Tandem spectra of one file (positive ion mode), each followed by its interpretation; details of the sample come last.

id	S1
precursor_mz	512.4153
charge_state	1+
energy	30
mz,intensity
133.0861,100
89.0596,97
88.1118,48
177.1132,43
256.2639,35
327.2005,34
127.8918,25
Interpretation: The ion is C26H58NO8+. Likely class: Organooxygen compounds. Confidence 0.99. Retention time: 1102 s.
Fragment ions: 327.2005 = C14H31O8+ (loss of C12H27N); 256.2639 = C16H34NO+; 133.0861 = C6H13O3+; 89.0596 = C4H9O2+

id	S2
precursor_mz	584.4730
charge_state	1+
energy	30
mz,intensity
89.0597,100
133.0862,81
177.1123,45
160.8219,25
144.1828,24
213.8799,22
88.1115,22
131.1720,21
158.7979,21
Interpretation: The ion is C30H66NO9+. Confidence 0.97. Retention time: 1103 s.
Fragment ions: 177.1123 = C8H17O4+; 133.0862 = C6H13O3+; 89.0597 = C4H9O2+

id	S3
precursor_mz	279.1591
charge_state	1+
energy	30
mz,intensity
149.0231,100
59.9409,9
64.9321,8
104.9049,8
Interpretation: The ion is C16H23O4+. Likely class: Benzene and substituted derivatives. Confidence 0.92. Retention time: 1102 s.
Fragment ions: 149.0231 = C8H5O3+ (loss of C8H18O)
Chance of each structure for C16H22O4 [M+H]+: 26% Dibutyl phthalate, CCCCOC(=O)c1ccccc1C(=O)OCCCC; 5% Octyl hydrogen phthalate, CCCCCCCCOC(=O)c1ccccc1C(=O)O; 5% Diisobutyl phthalate, CC(C)COC(=O)c1ccccc1C(=O)OCC(C)C; 64% not listed

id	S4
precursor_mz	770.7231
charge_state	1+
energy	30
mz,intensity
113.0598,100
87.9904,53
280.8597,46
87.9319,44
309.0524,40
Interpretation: No annotation. Retention time: 1105 s.

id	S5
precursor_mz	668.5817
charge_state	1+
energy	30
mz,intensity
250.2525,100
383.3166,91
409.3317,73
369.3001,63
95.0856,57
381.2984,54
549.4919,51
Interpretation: The ion is C40H78NO6+. Likely class: Glycerolipids. Confidence 0.91. Retention time: 1100 s.
Fragment ions: 381.2984 = C23H41O4+; 369.3001 = C22H41O4+; 250.2525 = C17H32N+; 95.0856 = C7H11+

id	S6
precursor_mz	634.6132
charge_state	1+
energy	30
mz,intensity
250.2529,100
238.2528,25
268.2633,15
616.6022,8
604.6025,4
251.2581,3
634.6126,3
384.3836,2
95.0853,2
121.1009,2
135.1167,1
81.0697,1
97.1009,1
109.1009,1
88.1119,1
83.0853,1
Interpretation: Ion C41H80NO3+, likely [M+H]+ of C41H79NO3; structure open. Confidence 0.99. Retention time: 1104 s.
Fragment ions: 634.6126 = C41H80NO3+ precursor; 616.6022 = C41H78NO2+ (loss of H2O); 268.2633 = C17H34NO+; 250.2529 = C17H32N+; 238.2528 = C16H32N+

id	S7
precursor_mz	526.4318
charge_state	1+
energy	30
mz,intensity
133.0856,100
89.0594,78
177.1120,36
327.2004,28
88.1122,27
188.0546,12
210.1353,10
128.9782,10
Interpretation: The ion is C27H60NO8+. Likely class: Organooxygen compounds. Confidence 0.99. Retention time: 1101 s.
Fragment ions: 327.2004 = C14H31O8+ (loss of C13H29N)

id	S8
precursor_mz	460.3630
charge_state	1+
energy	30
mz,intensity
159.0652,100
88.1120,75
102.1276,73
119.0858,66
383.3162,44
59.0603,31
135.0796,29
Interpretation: The ion is C25H50NO6+. Confidence 0.96. Retention time: 1101 s.
Fragment ions: 159.0652 = C7H11O4+; 135.0796 = C9H11O+; 119.0858 = C9H11+

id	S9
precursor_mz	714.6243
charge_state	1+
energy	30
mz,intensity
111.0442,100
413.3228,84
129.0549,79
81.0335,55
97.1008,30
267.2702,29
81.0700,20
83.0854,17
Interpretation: Ion C42H84NO7+, likely [M+NH4]+ of C42H80O7; structure open. Confidence 0.97. Retention time: 1102 s.
Fragment ions: 129.0549 = C6H9O3+; 111.0442 = C6H7O2+; 97.1008 = C7H13+; 83.0854 = C6H11+; 81.0700 = C6H9+; 81.0335 = C5H5O+
Chance of each structure for C42H80O7 [M+NH4]+: 14% CCCCCCCCCCCCCCCCCC(=O)OC(CO)C1OCC(O)C1OC(=O)CCCCCCCCCCCCCCCCC; 8% CC(C)CCCCCCCCCCCCCCC(=O)OCC(OC(=O)CCCCCCCCCCCCCCC(C)C)C1OCC(O)C1O; 8% CCCCCCCCCCCCCCCCCC(=O)OCC(OC(=O)CCCCCCCCCCCCCCCCC)C1OCC(O)C1O; 6% CCCCCCCCCCCCCCCCCC(=O)OCC1OCC(O)C(OC(=O)CCCCCCCCCCCCCCCCC)C1O; 5% CCCCCCCCCCCCCCCCCC(=O)OC1CC(CO)OC1(CO)OC(=O)CCCCCCCCCCCCCCCCC; 59% not listed

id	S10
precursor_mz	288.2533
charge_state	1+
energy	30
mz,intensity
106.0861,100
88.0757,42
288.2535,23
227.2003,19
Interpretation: Lauryl diethanolamide, CCCCCCCCCCCC(=O)N(CCO)CCO or a close isomer (C16H33NO3, [M+H]+). Confidence 0.99. Retention time: 1104 s.
Fragment ions: 288.2535 = C16H34NO3+ precursor; 227.2003 = C14H27O2+ (loss of C2H7NO); 106.0861 = C4H12NO2+ (loss of C12H22O); 88.0757 = C4H10NO+
Chance of each structure for C16H33NO3 [M+H]+: 16% Lauryl diethanolamide, CCCCCCCCCCCC(=O)N(CCO)CCO; 84% not listed

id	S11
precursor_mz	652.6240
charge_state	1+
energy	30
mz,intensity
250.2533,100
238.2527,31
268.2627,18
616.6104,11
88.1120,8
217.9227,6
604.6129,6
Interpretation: Ion C41H82NO4+, likely [M+H]+ of C41H81NO4; structure open. Likely class: Sphingolipids. Confidence 0.98. Retention time: 1105 s.
Fragment ions: 268.2627 = C17H34NO+; 250.2533 = C17H32N+; 238.2527 = C16H32N+; 88.1120 = C5H14N+

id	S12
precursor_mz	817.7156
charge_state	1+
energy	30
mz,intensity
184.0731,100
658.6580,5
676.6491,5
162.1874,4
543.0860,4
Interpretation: sphingomyelin; SM 42:0;O2; C47H97N2O6P; [M+H]+. Retention time: 1105 s.
Fragment ions: 184.0731 = C5H15NO4P+

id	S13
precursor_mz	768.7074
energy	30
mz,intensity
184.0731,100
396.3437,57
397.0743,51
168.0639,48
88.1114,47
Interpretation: No confident match or formula. Retention time: 1106 s.

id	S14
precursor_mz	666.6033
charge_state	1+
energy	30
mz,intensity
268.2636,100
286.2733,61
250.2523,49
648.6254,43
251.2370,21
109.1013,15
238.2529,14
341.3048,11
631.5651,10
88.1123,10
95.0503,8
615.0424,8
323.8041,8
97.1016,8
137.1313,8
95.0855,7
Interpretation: The ion is C41H80NO5+. Confidence 0.96. Retention time: 1101 s.
Fragment ions: 631.5651 = C41H75O4+ (loss of H2O + NH3); 341.3048 = C21H41O3+; 286.2733 = C17H36NO2+; 268.2636 = C17H34NO+; 251.2370 = C17H31O+; 250.2523 = C17H32N+; 238.2529 = C16H32N+; 137.1313 = C10H17+; 109.1013 = C8H13+; 97.1016 = C7H13+; 95.0855 = C7H11+

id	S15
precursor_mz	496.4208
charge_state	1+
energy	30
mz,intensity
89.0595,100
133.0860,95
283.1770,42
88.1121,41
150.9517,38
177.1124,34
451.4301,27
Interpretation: The ion is C26H58NO7+. Confidence 0.92. Retention time: 1105 s.

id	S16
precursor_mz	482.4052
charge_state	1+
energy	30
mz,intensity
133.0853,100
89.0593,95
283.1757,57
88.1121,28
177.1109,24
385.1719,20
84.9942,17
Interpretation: The ion is C25H56NO7+. Likely class: Organooxygen compounds. Confidence 0.98. Retention time: 1106 s.

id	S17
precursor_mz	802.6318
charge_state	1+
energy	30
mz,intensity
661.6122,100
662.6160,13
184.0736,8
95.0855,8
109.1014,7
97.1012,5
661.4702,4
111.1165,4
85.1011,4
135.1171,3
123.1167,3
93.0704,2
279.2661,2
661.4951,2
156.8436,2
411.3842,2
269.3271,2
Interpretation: The ion is C45H89NO8P+. Likely class: Glycerophospholipids. Confidence 1.00. Retention time: 1102 s.
Fragment ions: 661.6122 = C43H81O4+ (loss of C2H8NO4P); 184.0736 = C5H15NO4P+; 109.1014 = C8H13+; 97.1012 = C7H13+; 95.0855 = C7H11+

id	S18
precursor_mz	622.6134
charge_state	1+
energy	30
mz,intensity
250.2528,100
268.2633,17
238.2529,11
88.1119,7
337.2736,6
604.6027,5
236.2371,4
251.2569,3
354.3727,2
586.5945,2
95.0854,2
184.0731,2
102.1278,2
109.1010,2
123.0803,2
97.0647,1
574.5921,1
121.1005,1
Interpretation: Ion C40H80NO3+, likely [M+H]+ of C40H79NO3; structure open. Likely class: Sphingolipids. Confidence 0.98. Retention time: 1102 s.
Fragment ions: 604.6027 = C40H78NO2+ (loss of H2O); 337.2736 = C21H37O3+; 268.2633 = C17H34NO+; 250.2528 = C17H32N+; 238.2529 = C16H32N+; 88.1119 = C5H14N+

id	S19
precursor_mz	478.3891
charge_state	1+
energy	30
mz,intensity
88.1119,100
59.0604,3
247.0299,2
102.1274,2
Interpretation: The ion is C29H52NO4+. Confidence 0.97. Retention time: 1101 s.
Fragment ions: 88.1119 = C5H14N+

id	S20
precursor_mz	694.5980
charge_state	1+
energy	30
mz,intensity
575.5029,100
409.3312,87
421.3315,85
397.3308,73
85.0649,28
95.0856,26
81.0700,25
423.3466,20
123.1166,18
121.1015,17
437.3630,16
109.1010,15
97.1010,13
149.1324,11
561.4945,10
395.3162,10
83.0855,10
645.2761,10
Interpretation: Ion formula probably C42H80NO6+. Retention time: 1103 s.
Fragment ions: 575.5029 = C37H67O4+ (loss of C5H13NO2); 437.3630 = C27H49O4+; 423.3466 = C26H47O4+; 421.3315 = C26H45O4+; 409.3312 = C25H45O4+; 397.3308 = C24H45O4+; 149.1324 = C11H17+; 123.1166 = C9H15+; 121.1015 = C9H13+; 109.1010 = C8H13+; 97.1010 = C7H13+; 95.0856 = C7H11+; 85.0649 = C5H9O+; 83.0855 = C6H11+; 81.0700 = C6H9+

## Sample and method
Sample origin: Caenorhabditis elegans
MS platform: Thermo Orbitrap ID-X Tribrid
Time: day 1 adult
Genotype: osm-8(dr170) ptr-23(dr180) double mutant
Method: positive mode lipidomics, C18
Medium: NGM plates with OP50, 51 mM NaCl
Material: whole worms (day 1 adults)
Run details: sample source: C.Elegans tissue
Project: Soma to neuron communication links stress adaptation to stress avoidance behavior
